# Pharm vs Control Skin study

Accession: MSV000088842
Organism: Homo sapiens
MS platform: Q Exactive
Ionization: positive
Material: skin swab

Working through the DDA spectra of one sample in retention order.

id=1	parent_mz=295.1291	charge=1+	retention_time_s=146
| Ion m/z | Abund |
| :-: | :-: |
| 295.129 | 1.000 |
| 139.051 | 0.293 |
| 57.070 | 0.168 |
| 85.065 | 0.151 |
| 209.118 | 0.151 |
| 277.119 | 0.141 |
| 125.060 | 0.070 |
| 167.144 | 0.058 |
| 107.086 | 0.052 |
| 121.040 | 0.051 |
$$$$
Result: Ion C14H19N2O5+, likely [M+H]+ of C14H18N2O5; structure open. Confidence 0.75.
Annotated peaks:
m/z 295.129 precursor
m/z 277.119 C14H17N2O4+ loss of H2O
m/z 209.118 C12H17O3+ loss of C2H2N2O2
m/z 167.144 C11H19O+
m/z 139.051 C6H7N2O2+
m/z 125.060 C7H9O2+
m/z 121.040 C6H5N2O+
m/z 107.086 C8H11+
m/z 85.065 C5H9O+
m/z 57.070 C4H9+

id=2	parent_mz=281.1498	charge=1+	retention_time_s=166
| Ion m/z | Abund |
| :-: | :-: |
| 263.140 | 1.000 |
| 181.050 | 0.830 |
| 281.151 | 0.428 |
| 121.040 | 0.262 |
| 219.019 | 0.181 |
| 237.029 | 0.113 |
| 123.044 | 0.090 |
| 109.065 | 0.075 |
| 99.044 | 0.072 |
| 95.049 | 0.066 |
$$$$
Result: Ion C14H21N2O4+, likely [M+H]+ of C14H20N2O4; structure open. Confidence 0.89.
Annotated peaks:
m/z 281.151 precursor
m/z 263.140 C14H19N2O3+ loss of H2O
m/z 181.050 C9H9O4+
m/z 123.044 C7H7O2+
m/z 121.040 C6H5N2O+
m/z 109.065 C7H9O+
m/z 99.044 C5H7O2+
m/z 95.049 C6H7O+

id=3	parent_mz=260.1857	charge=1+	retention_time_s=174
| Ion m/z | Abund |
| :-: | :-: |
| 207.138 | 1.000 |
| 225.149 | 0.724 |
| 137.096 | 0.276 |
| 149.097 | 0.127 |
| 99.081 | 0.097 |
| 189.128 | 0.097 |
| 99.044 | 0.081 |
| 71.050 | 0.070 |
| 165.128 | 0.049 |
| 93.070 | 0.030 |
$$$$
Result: Ion C13H26NO4+, likely [M+NH4]+ of C13H22O4; structure open. Confidence 0.97.
Annotated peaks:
m/z 225.149 C13H21O3+ loss of H2O + NH3
m/z 207.138 C13H19O2+ loss of 2 H2O + NH3
m/z 189.128 C13H17O+ loss of H9NO3
m/z 165.128 C11H17O+ loss of C2H9NO3
m/z 149.097 C10H13O+
m/z 137.096 C9H13O+
m/z 99.081 C6H11O+
m/z 99.044 C5H7O2+
m/z 71.050 C4H7O+
